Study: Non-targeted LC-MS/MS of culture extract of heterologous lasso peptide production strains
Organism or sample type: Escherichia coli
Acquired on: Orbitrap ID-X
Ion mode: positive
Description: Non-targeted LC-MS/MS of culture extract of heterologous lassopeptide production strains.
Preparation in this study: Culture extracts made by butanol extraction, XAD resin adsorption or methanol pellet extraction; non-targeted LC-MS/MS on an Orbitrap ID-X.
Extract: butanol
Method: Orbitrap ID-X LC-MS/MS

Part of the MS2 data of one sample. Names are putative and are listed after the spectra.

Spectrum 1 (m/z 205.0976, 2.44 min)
+++ (over 20%) at m/z 188.0709 [C11H10NO2+], 146.0601 [C9H8NO+], 144.0809 [C10H10N+], 132.0807 [C9H10N+ (*Cc1c[nH]c2ccccc12)], 120.0807, 118.0651 [C8H8N+ (*c1c[nH]c2ccccc12)].
++ (5 to 20%) at m/z 170.0603 [C11H8NO+], 159.0920 [C10H11N2+ tryptophan immonium], 143.0730, 142.0651 [C10H8N+], 94.0286.
+ (up to 5%) at m/z 205.0976 [C11H13N2O2+ precursor], 130.0650 [C9H8N+ indolylmethyl (quinolinium)], 117.0696 [C9H9+], 117.0570, 115.0545 [C9H7+], 110.0597, 91.0540 [C7H7+], 74.0235 [C2H4NO2+], 55.9343.
Spectrum 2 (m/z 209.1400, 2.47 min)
+++ (over 20%) at m/z 150.0913 [C9H12NO+], 149.1073 [C9H13N2+], 108.0442 [C6H6NO+], 70.0649 [C4H8N+].
++ (5 to 20%) at m/z 209.1395 [C10H17N4O+ precursor], 192.1136 [C10H14N3O+], 96.0443 [C5H6NO+], 89.0595, 84.0440 [C4H6NO+], 59.0490 [C3H7O+], 55.0540 [C4H7+].
+ (up to 5%) at m/z 123.0231, 107.0854, 95.0490, 93.0696, 84.0807, 81.0697, 81.0446, 81.0332, 80.0490 [C5H6N+], 79.0540 [C6H7+], 72.0809, 69.0697, 68.0493, 67.0541, 55.9345, 55.0177.
Spectrum 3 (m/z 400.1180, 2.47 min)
+++ (over 20%) at m/z 168.0479 [C8H10NOS+], 151.0212 [C8H7OS+], 130.0499 [C5H8NO3+], 125.0055 [C6H5OS+], 112.0392 [C5H6NO2+], 84.0442 [C4H6NO+].
++ (5 to 20%) at m/z 254.0494.
+ (up to 5%) at m/z 355.9408, 271.0747, 195.8792, 161.9068, 82.9777, 73.8791, 65.0841.
Spectrum 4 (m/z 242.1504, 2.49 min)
+++ (over 20%) at m/z 140.1434 [C9H18N+], 129.1022 [C6H13N2O+], 86.0962 [C5H12N+], 84.0806 [C5H10N+], 84.0442 [C4H6NO+], 72.0806 [C4H10N+].
++ (5 to 20%) at m/z 197.1291 [C10H17N2O2+], 137.0231, 129.0661 [C5H9N2O2+], 70.0648 [C4H8N+], 69.0697 [C5H9+], 57.0697 [C4H9+], 55.0542 [C4H7+].
+ (up to 5%) at m/z 225.1244, 197.1643, 119.8930, 98.0961 [C6H12N+], 82.0649, 81.0698 [C6H9+], 67.0541 [C5H7+], 60.0444, 56.0493.
Spectrum 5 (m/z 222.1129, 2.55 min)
+++ (over 20%) at m/z 222.1129 [C12H16NO3+ precursor], 204.1023 [C12H14NO2+], 194.1179 [C11H16NO2+], 166.0862 [C9H12NO2+], 137.0835 [C8H11NO+•].
++ (5 to 20%) at m/z 189.0783 [C11H11NO2+•], 176.1069 [C11H14NO+], 176.0704 [C10H10NO2+], 165.0639, 164.0705 [C9H10NO2+], 161.0837 [C10H11NO+•], 152.0710 [C8H10NO2+], 150.0553 [C8H8NO2+], 148.0759 [C9H10NO+], 147.0680 [C9H9NO+•], 138.0912 [C8H12NO+], 138.0551 [C7H8NO2+], 123.0678 [C7H9NO+•], 122.0605 [C7H8NO+], 121.0643 [C8H9O+], 110.0601 [C6H8NO+], 91.0541 [C7H7+], 58.0651 [C3H8N+].
+ (up to 5%) at m/z 136.0760 [C8H10NO+].
Spectrum 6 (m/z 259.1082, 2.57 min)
+++ (over 20%) at m/z 120.0807 [C8H10N+], 86.0599 [C4H8NO+], 70.0650 [C4H8N+].
++ (5 to 20%) at m/z 136.0757 [C8H10NO+], 114.0549 [C5H8NO2+], 107.0491 [C7H7O+], 98.0599 [C5H8NO+], 84.0442 [C4H6NO+], 68.0493 [C4H6N+], 56.0494 [C3H6N+].
+ (up to 5%) at m/z 215.1185, 187.1232, 170.0966, 170.0690, 155.0816, 154.0739, 150.0583, 133.0318, 121.0842, 119.0491, 113.0710, 104.0526, 91.0541.
Spectrum 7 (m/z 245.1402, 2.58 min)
+++ (over 20%) at m/z 120.0808 [C8H10N+], 98.0599 [C5H8NO+], 91.0541 [C7H7+], 70.0650 [C4H8N+].
++ (5 to 20%) at m/z 245.1365 [C13H17N4O+ precursor], 175.0870 [C10H11N2O+], 172.1123 [C12H14N+], 154.0738, 130.0652 [C9H8N+], 122.0713 [C6H8N3+].
+ (up to 5%) at m/z 217.1333, 203.0812, 181.0973, 158.0599, 157.0761, 103.0539, 81.0445.
Spectrum 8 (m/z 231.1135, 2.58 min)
+++ (over 20%) at m/z 120.0806 [C8H10N+], 84.0442 [C4H6NO+].
++ (5 to 20%) at m/z 186.0915 [C12H12NO+], 136.1120, 119.0730, 91.0538 [C7H7+], 80.0492 [C5H6N+].
+ (up to 5%) at m/z 203.1533, 125.0713, 118.0648 [C8H8N+], 116.0702 [C5H10NO2+], 108.0436, 103.0538, 87.0709, 72.0807, 68.0492, 56.0495.
Spectrum 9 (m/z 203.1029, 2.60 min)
+++ (over 20%) at m/z 142.0864 [C7H12NO2+], 98.0600 [C5H8NO+], 96.0807 [C6H10N+], 88.0392 [C3H6NO2+], 72.0807 [C4H10N+], 70.0650 [C4H8N+], 55.0542 [C4H7+], 55.0178 [C3H3O+].
++ (5 to 20%) at m/z 185.0924 [C8H13N2O3+], 110.0601 [C6H8NO+], 79.0541 [C6H7+], 70.0287 [C3H4NO+], 69.0697 [C5H9+], 69.0334 [C4H5O+], 54.0338 [C3H4N+].
+ (up to 5%) at m/z 157.0975, 124.0755, 114.0914, 98.0964, 97.0649, 91.0538, 82.0651, 81.0698, 80.0493, 61.0397, 56.0495, 56.0130, 53.0386.
Spectrum 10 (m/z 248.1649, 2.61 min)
+++ (over 20%) at m/z 91.0540 [C7H7+], 58.0650 [C3H8N+].
++ (5 to 20%) at m/z 156.1022 [C8H14NO2+], 123.0790.
+ (up to 5%) at m/z 248.1650 [C15H22NO2+ precursor].
Spectrum 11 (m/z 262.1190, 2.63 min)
+++ (over 20%) at m/z 137.0789, 136.0757 [C8H10NO+], 121.0841, 120.0807 [C8H10N+], 108.0524, 107.0490 [C7H7O+], 91.0541 [C7H7+], 87.0996, 86.0962 [C5H12N+], 86.0599 [C4H8NO+], 84.0442 [C4H6NO+], 71.0683, 70.0650 [C4H8N+].
++ (5 to 20%) at m/z 216.1140, 173.1078 [C11H13N2+], 155.0805 [C7H11N2O2+], 133.1055, 132.1018, 115.0585, 114.0660 [C4H8N3O+], 114.0547 [C5H8NO2+], 113.0705 [C5H9N2O+], 103.0542 [C8H7+], 98.0597 [C5H8NO+], 97.0399 [C4H5N2O+], 87.0629, 85.0475, 68.0493 [C4H6N+].
Spectrum 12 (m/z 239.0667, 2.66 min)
+++ (over 20%) at m/z 198.0401 [C8H8NO5+], 182.0453 [C8H8NO4+], 170.0447 [C7H8NO4+], 152.0343 [C7H6NO3+], 94.0285 [C5H4NO+], 91.0541 [C7H7+], 60.0442 [C2H6NO+], 55.9342.
++ (5 to 20%) at m/z 171.9220, 154.0490 [C7H8NO3+], 118.0652 [C8H8N+], 110.0234 [C5H4NO2+], 108.0442 [C6H6NO+], 92.0573, 89.0597, 70.0650 [C4H8N+], 56.0493 [C3H6N+].
Spectrum 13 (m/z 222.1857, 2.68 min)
+++ (over 20%) at m/z 91.0538 [C7H7+].
++ (5 to 20%) at m/z 222.1854 [C14H24NO+ precursor], 130.1223 [C7H16NO+], 58.0649 [C3H8N+].
Spectrum 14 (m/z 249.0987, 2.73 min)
+++ (over 20%) at m/z 152.0456 [C6H6N3O2+], 70.0649 [C4H8N+].
++ (5 to 20%) at m/z 178.0975 [C9H12N3O+], 124.0503 [C5H6N3O+], 109.0394 [C5H5N2O+], 91.0541 [C7H7+], 86.0058, 81.0445 [C4H5N2+].
+ (up to 5%) at m/z 193.1450, 161.0724, 136.0501 [C6H6N3O+], 123.0788, 122.0714 [C6H8N3+], 61.8955.
Spectrum 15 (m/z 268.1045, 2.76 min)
+++ (over 20%) at m/z 208.0829 [C8H10N5O2+], 180.0879 [C7H10N5O+], 136.0618 [C5H6N5+].
++ (5 to 20%) at m/z 86.0961.
+ (up to 5%) at m/z 181.0593, 152.0564, 98.0725, 84.0807, 58.0375.
Spectrum 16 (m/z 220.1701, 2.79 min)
+++ (over 20%) at m/z 91.0541 [C7H7+], 85.0646 [C5H9O+].
++ (5 to 20%) at m/z 136.1121 [C9H14N+].
+ (up to 5%) at m/z 220.1705 [C14H22NO+ precursor], 128.1069.
Spectrum 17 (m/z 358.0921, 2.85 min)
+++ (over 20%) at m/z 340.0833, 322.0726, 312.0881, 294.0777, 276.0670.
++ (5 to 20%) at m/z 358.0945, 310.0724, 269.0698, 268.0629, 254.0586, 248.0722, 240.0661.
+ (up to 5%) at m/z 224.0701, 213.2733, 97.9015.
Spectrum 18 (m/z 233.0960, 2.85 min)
+++ (over 20%) at m/z 130.0862 [C6H12NO2+], 130.0685 [C6H12NS+], 116.0164 [C4H6NOS+], 113.0419 [C6H9S+], 112.0392 [C5H6NO2+], 87.0261 [C4H7S+], 85.0105 [C4H5S+], 84.0442 [C4H6NO+], 74.0057 [C2H4NS+], 72.0806 [C4H10N+], 58.9949 [C2H3S+], 55.0178 [C3H3O+].
++ (5 to 20%) at m/z 162.0221 [C5H8NO3S+], 130.0500 [C5H8NO3+], 96.0806 [C6H10N+], 88.0214 [C3H6NS+], 84.0806 [C5H10N+], 79.0540 [C6H7+], 70.0650 [C4H8N+], 55.0542 [C4H7+].
+ (up to 5%) at m/z 144.0116, 86.9898 [C3H3OS+], 85.0395 [C3H5N2O+], 82.0649 [C5H8N+], 76.0391, 76.0213, 73.0106 [C3H5S+], 53.0384 [C4H5+].
Spectrum 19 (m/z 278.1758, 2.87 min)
+++ (over 20%) at m/z 143.0705 [C7H11O3+], 125.0598 [C7H9O2+], 97.0648 [C6H9O+], 91.0542 [C7H7+].
++ (5 to 20%) at m/z 278.1767 [C16H24NO3+ precursor], 232.0978, 136.1123 [C9H14N+], 103.0542 [C8H7+].
+ (up to 5%) at m/z 186.1126 [C9H16NO3+], 186.0917, 131.0493 [C9H7O+], 120.0808 [C8H10N+], 107.0492, 101.0233, 79.0542 [C6H7+], 58.0651.
Spectrum 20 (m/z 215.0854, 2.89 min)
+++ (over 20%) at m/z 121.0759 [C7H9N2+], 61.0105 [C2H5S+].
++ (5 to 20%) at m/z 149.0710 [C8H9N2O+], 125.0708 [C6H9N2O+], 111.0552 [C5H7N2O+], 97.0759 [C5H9N2+], 80.0493 [C5H6N+], 70.0650 [C4H8N+].
+ (up to 5%) at m/z 197.0746, 167.0820, 139.0500 [C6H7N2O2+], 132.0683, 124.0630, 123.0553, 86.0962, 82.0525.
Spectrum 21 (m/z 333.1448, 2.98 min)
+++ (over 20%) at m/z 154.0862 [C8H12NO2+].
++ (5 to 20%) at m/z 301.1185 [C16H17N2O4+], 153.0784, 148.0392 [C8H6NO2+].
+ (up to 5%) at m/z 283.1078.
Spectrum 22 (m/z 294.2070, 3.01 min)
+++ (over 20%) at m/z 91.0541 [C7H7+].
++ (5 to 20%) at m/z 294.2065 [C17H28NO3+ precursor], 202.1436 [C10H20NO3+], 141.0909 [C8H13O2+], 139.0752 [C8H11O2+], 58.0651 [C3H8N+].
+ (up to 5%) at m/z 186.1489 [C10H20NO2+], 157.0859, 136.1119 [C9H14N+], 123.0803 [C8H11O+], 111.0803, 97.0646, 95.0853, 81.0697.

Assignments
1 (205.0976): C11H12N2O2, seen as [M+H]+. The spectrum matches Tryptophan, NC(Cc1c[nH]c2ccccc12)C(=O)O (MSI level 2).
2 (209.1400): Ion formula C10H17N4O+; adduct and structure open. (p = 0.94)
3 (400.1180): C16H22N3O7S+; most likely C16H21N3O7S as [M+H]+. No structure assigned. Likely class: Carboxylic acids and derivatives.
Ranked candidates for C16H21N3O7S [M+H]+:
  12% NC(CCC(=O)NC(CSc1ccc(O)cc1)C(=O)NCC(=O)O)C(=O)O (in silico)
  7% NC(CCC(=O)NC(CSc1ccccc1O)C(=O)NCC(=O)O)C(=O)O (in silico)
  3% NC(CCC(=O)NC(CSc1cccc(O)c1)C(=O)NCC(=O)O)C(=O)O (in silico)
  78% not listed
4 (242.1504): Ion formula probably C11H20N3O3+.
5 (222.1129): C12H16NO3+; most likely C12H15NO3 as [M+H]+. No structure assigned.
6 (259.1082): Ion formula C14H15N2O3+; adduct and structure open.
7 (245.1402): Level 4: C13H16N4O | [M+H]+.
8 (231.1135): Ion formula C13H15N2O2+; adduct and structure open. (p = 0.99)
9 (203.1029): C8H15N2O4+; most likely C8H14N2O4 as [M+H]+. No structure assigned.
10 (248.1649): Ion formula C15H22NO2+; adduct and structure open. Likely class: Benzene and substituted derivatives. (p = 0.99)
11 (262.1190): C13H16N3O3+; most likely C13H15N3O3 as [M+H]+. No structure assigned.
12 (239.0667): Ion formula probably C10H11N2O5+. (p = 0.68)
13 (222.1857): C14H24NO+; most likely C14H24NO as [M]+. No structure assigned. (p = 0.88).
Ranked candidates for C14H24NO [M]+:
  15% C[N+](C)(CCCCCO)Cc1ccccc1 (in silico)
  85% not listed
14 (249.0987): Ion formula C11H13N4O3+; adduct and structure open.
15 (268.1045): C10H14N5O4+; most likely C10H13N5O4 as [M+H]+. No structure assigned.
Ranked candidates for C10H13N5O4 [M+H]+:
  7% methyl (2R,3R)-4-(6-aminopurin-9-yl)-2,3-dihydroxybutanoate, COC(=O)C(O)C(O)Cn1cnc2c(N)ncnc21
  5% Adenosine, Nc1ncnc2c1ncn2C1OC(CO)C(O)C1O
  3% CN1CC(C(=O)C(O)CO)=Nc2c1[nH]c(N)nc2=O (in silico)
  85% not listed
16 (220.1701): Ion formula C14H22NO+; adduct and structure open. Likely class: Benzene and substituted derivatives. (p = 0.99).
Ranked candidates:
  14% CC(=O)CCC[N+](C)(C)Cc1ccccc1 as [M]+ (in silico)
  12% 5-[benzyl(ethyl)amino]pentan-2-one, CCN(CCCC(C)=O)Cc1ccccc1 as [M+H]+
  74% not listed
17 (358.0921): No confident match or formula.
18 (233.0960): C9H17N2O3S+; most likely C9H16N2O3S as [M+H]+. No structure assigned. Likely class: Carboxylic acids and derivatives.
Ranked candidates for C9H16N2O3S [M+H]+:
  12% CCCC1NC(C(=O)NCC(=O)O)CS1 (in silico)
  5% CC(C)C1NC(C(=O)NCC(=O)O)CS1 (in silico)
  83% not listed
19 (278.1758): Ion formula C16H24NO3+; adduct and structure open. (p = 0.99).
Ranked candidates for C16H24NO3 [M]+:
  14% C[N+](C)(CCCC(=O)CCC(=O)O)Cc1ccccc1 (in silico)
  86% not listed
20 (215.0854): C9H15N2O2S+; most likely C9H14N2O2S as [M+H]+. No structure assigned.
21 (333.1448): C17H21N2O5+; most likely C17H20N2O5 as [M+H]+. No structure assigned.
22 (294.2070): Ion formula probably C17H28NO3+. (p = 0.78)
